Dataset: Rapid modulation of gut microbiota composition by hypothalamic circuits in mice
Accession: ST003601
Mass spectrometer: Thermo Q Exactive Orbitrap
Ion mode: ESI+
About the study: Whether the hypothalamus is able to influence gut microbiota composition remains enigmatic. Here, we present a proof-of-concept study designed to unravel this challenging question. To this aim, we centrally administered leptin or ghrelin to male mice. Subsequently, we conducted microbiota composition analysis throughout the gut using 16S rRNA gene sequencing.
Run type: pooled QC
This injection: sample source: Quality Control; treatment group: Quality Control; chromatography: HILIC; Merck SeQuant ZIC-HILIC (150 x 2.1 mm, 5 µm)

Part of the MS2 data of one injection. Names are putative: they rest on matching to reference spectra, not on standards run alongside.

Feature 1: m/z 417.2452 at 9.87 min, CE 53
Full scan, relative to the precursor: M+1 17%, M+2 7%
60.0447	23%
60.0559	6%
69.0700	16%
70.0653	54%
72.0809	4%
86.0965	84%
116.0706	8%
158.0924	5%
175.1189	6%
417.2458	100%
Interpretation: C17H33N6O6+; most likely C17H32N6O6 as [M+H]+. No structure assigned. Likely class: Polypeptides. Estimated probability 0.99.
Peak assignments: 60.0447 C2H6NO+ | 69.0700 C5H9+ | 70.0653 C4H8N+ | 72.0809 C4H10N+ | 86.0965 C5H12N+ | 116.0706 C5H10NO2+ | 158.0924 C6H12N3O2+ | 175.1189 C6H15N4O2+ | 417.2458 precursor

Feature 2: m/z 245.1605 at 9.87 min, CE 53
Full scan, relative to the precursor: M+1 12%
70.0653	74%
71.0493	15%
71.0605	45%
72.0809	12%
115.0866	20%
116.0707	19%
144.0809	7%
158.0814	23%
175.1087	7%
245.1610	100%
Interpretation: Level 3: related to the [M+H]+ ion of Symmetric dimethylarginine, CN=C(NC)NCCCC(N)C(=O)O, with +C2H2O (+42.0106 Da). 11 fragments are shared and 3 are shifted. That gives C10H20N4O3 ([M+H]+). Treat the relationship as a lead only.
Peak assignments: 70.0653 C4H8N+ (C6H13N3O3 lost) | 71.0493 C4H7O+ (C6H14N4O2 lost) | 71.0605 C3H7N2+ (C7H14N2O3 lost) | 72.0809 C4H10N+ (C6H11N3O3 lost) | 115.0866 C5H11N2O+ (C5H10N2O2 lost) | 116.0707 C5H10NO2+ (C5H11N3O lost) | 158.0814 C7H12NO3+ (C3H9N3 lost) | 175.1087 C7H15N2O3+ (C3H6N2 lost) | 245.1610 precursor

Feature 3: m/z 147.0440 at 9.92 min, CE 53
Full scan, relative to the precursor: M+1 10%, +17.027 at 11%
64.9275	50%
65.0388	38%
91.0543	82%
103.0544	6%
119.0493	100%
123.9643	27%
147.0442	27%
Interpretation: Ion formula C9H7O2+; adduct and structure open. Estimated probability 1.00.
Peak assignments: 65.0388 C5H5+ (C4H2O2 lost) | 91.0543 C7H7+ (C2O2 lost) | 103.0544 C8H7+ (CO2 lost) | 119.0493 C8H7O+ (CO lost) | 147.0442 precursor

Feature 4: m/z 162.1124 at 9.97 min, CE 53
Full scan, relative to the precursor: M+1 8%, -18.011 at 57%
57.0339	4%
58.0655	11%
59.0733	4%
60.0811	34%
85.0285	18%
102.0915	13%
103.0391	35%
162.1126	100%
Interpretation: Ion formula C7H16NO3+; adduct and structure open. Likely class: Organonitrogen compounds. Estimated probability 1.00.
Peak assignments: 57.0339 C3H5O+ (C4H11NO2 lost) | 58.0655 C3H8N+ (C4H8O3 lost) | 60.0811 C3H10N+ (C4H6O3 lost) | 85.0285 C4H5O2+ (C3H11NO lost) | 102.0915 C5H12NO+ (C2H4O2 lost) | 103.0391 C4H7O3+ (C3H9N lost) | 162.1126 precursor

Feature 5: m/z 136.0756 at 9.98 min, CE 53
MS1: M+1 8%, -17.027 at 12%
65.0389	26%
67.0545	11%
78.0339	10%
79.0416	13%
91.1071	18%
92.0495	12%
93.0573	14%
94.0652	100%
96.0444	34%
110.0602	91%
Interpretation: Ion formula C8H10NO+; adduct and structure open. Estimated probability 1.00.
Peak assignments: 65.0389 C5H5+ (C3H5NO lost) | 67.0545 C5H7+ (C3H3NO lost) | 78.0339 C5H4N+ (C3H6O lost) | 79.0416 C5H5N+• | 92.0495 C6H6N+ (C2H4O lost) | 93.0573 C6H7N+• | 94.0652 C6H8N+ (C2H2O lost) | 96.0444 C5H6NO+ (C3H4 lost) | 110.0602 C6H8NO+ (C2H2 lost)

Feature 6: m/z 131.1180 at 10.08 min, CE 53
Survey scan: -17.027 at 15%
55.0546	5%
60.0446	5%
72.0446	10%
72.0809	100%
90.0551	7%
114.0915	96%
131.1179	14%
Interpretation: Neutral formula C6H14N2O ([M+H]+); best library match N-acetylputrescine, SMILES CC(=O)NCCCCN. Class: Organic acids and derivatives / Carboximidic acids and derivatives.
Peak assignments: 55.0546 C4H7+ (C2H8N2O lost) | 60.0446 C2H6NO+ (C4H9N lost) | 72.0446 C3H6NO+ (C3H9N lost) | 72.0809 C4H10N+ (C2H5NO lost) | 114.0915 C6H12NO+ (NH3 lost) | 131.1179 precursor

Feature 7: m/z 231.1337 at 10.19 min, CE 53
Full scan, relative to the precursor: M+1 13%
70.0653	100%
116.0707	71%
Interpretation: Ion formula C10H19N2O4+; adduct and structure open. Likely class: Carboxylic acids and derivatives. Estimated probability 0.98.
Peak assignments: 70.0653 C4H8N+ (C6H11NO4 lost) | 116.0707 C5H10NO2+ (C5H9NO2 lost)

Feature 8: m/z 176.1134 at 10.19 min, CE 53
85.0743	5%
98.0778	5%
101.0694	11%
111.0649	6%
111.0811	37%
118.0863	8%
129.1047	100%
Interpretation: No annotation.

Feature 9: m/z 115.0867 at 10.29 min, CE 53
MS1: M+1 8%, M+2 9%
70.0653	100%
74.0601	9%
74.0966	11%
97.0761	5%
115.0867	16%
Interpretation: C5H11N2O+; most likely C5H10N2O as [M+H]+. No structure assigned. Estimated probability 0.96.
Peak assignments: 70.0653 C4H8N+ (CH3NO lost) | 74.0601 C3H8NO+ (C2H3N lost) | 97.0761 C5H9N2+ (H2O lost) | 115.0867 precursor
Structure candidates, most likely first: 11% prolinamide, NC(=O)C1CCCN1 as [M+H]+ | 11% Ornithine, NCCCC(N)C(=O)O as [M+H-H2O]+ | 9% 3-aminopiperidin-2-one, NC1CCCNC1=O as [M+H]+ | 69% something else

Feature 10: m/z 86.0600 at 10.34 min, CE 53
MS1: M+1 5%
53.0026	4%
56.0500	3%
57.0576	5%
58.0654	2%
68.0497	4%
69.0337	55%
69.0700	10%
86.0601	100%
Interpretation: Ion formula C4H8NO+; adduct and structure open. May be an in-source fragment. Estimated probability 1.00.
Peak assignments: 56.0500 C3H6N+ (CH2O lost) | 58.0654 C3H8N+ (CO lost) | 68.0497 C4H6N+ (H2O lost) | 69.0337 C4H5O+ (NH3 lost) | 86.0601 precursor

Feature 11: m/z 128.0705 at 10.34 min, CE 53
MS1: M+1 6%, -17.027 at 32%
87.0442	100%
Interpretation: Ion formula C6H10NO2+; adduct and structure open. Estimated probability 1.00.
Peak assignments: 87.0442 C4H7O2+ (C2H3N lost)

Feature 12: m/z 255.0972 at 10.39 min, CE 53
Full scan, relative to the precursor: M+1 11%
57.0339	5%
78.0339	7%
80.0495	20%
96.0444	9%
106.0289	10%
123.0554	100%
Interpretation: [M]+ of Nicotinamide riboside (C11H15N2O5); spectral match. NC(=O)c1ccc[n+](C2OC(CO)C(O)C2O)c1. Compound class: Organic oxygen compounds > Organooxygen compounds.
Peak assignments: 57.0339 C3H5O+ (C8H10N2O4 lost) | 78.0339 C5H4N+ (C6H11NO5 lost) | 80.0495 C5H6N+ (C6H9NO5 lost) | 96.0444 C5H6NO+ (C6H9NO4 lost) | 106.0289 C6H4NO+ (C5H11NO4 lost) | 123.0554 C6H7N2O+ (C5H8O4 lost)

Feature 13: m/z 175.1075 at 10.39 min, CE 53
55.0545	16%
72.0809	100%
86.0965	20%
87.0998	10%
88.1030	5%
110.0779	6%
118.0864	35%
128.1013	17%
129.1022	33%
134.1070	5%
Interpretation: Neutral formula C7H14N2O3 ([M+H]+); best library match Gly-Val, SMILES CC(C)C(NC(=O)CN)C(=O)O. Class: Organic acids and derivatives / Carboxylic acids and derivatives.
Peak assignments: 55.0545 C4H7+ (C3H8N2O3 lost) | 72.0809 C4H10N+ valine immonium | 118.0864 C5H12NO2+ (C2H3NO lost) | 129.1022 C6H13N2O+ (CH2O2 lost)

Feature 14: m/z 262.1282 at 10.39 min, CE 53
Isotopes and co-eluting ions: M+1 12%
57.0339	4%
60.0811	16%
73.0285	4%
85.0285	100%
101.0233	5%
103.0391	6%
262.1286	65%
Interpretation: [M+H]+ of CAR 4:1;O2, C11H19NO6; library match, given at the level the spectrum supports. Belongs to acylcarnitine.
Peak assignments: 57.0339 C3H5O+ | 60.0811 C3H10N+ | 73.0285 C3H5O2+ (C8H15NO4 lost) | 85.0285 C4H5O2+ (C7H15NO4 lost) | 101.0233 C4H5O3+ (C7H15NO3 lost) | 103.0391 C4H7O3+ (C7H13NO3 lost) | 262.1286 precursor

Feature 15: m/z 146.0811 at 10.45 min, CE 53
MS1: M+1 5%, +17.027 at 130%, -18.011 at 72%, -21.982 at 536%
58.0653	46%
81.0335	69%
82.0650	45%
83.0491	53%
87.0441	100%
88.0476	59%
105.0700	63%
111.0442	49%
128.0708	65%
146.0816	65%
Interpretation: Ion formula C6H12NO3+; adduct and structure open. Estimated probability 1.00.
Peak assignments: 58.0653 C3H8N+ (C3H4O3 lost) | 81.0335 C5H5O+ (CH7NO2 lost) | 82.0650 C5H8N+ (CH2O2 + H2O lost) | 83.0491 C5H7O+ (CH5NO2 lost) | 87.0441 C4H7O2+ (C2H5NO lost) | 111.0442 C6H7O2+ (H2O + NH3 lost) | 128.0708 C6H10NO2+ (H2O lost) | 146.0816 precursor

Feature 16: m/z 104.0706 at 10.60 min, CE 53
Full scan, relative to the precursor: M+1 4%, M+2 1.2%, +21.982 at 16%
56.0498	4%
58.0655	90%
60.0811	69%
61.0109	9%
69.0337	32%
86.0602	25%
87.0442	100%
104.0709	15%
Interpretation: C4H10NO2+; most likely C4H9NO2 as [M+H]+. No structure assigned. Estimated probability 0.87.
Peak assignments: 56.0498 C3H6N+ (CH4O2 lost) | 58.0655 C3H8N+ (CH2O2 lost) | 60.0811 C3H10N+ (CO2 lost) | 69.0337 C4H5O+ (H2O + NH3 lost) | 86.0602 C4H8NO+ (H2O lost) | 87.0442 C4H7O2+ (NH3 lost) | 104.0709 precursor

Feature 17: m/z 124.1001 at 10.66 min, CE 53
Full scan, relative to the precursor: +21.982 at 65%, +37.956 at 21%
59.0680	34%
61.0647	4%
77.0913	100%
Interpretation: No confident match or formula.

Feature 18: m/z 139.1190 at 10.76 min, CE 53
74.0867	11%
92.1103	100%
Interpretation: Not annotated.

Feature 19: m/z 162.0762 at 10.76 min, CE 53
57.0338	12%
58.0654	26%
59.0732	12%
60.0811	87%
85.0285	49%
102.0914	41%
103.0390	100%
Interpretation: Ion formula C6H12NO4+; adduct and structure open. Estimated probability 1.00.
Peak assignments: 57.0338 C3H5O+ (C3H7NO3 lost) | 58.0654 C3H8N+ (C3H4O4 lost) | 60.0811 C3H10N+ (C3H2O4 lost) | 85.0285 C4H5O2+ (C2H7NO2 lost) | 103.0390 C4H7O3+ (C2H5NO lost)
Structure candidates for C6H11NO4 [M+H]+, most likely first: 5% 3-aminoadipic acid, NC(CCC(=O)O)CC(=O)O | 4% Aminoadipate, NC(CCCC(=O)O)C(=O)O | 4% 6-amino-4-hydroxy-6-oxohexanoic acid, NC(=O)CC(O)CCC(=O)O | 87% something else

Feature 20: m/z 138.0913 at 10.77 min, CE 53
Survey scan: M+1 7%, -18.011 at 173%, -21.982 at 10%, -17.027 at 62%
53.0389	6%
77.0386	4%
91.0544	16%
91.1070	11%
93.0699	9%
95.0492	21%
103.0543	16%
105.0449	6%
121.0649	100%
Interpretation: Ion formula C8H12NO+; adduct and structure open. Likely class: Benzene and substituted derivatives. Estimated probability 1.00.
Peak assignments: 53.0389 C4H5+ (C4H7NO lost) | 77.0386 C6H5+ (C2H7NO lost) | 91.0544 C7H7+ (CH5NO lost) | 93.0699 C7H9+ (CH3NO lost) | 95.0492 C6H7O+ (C2H5N lost) | 103.0543 C8H7+ (H2O + NH3 lost) | 121.0649 C8H9O+ (NH3 lost)
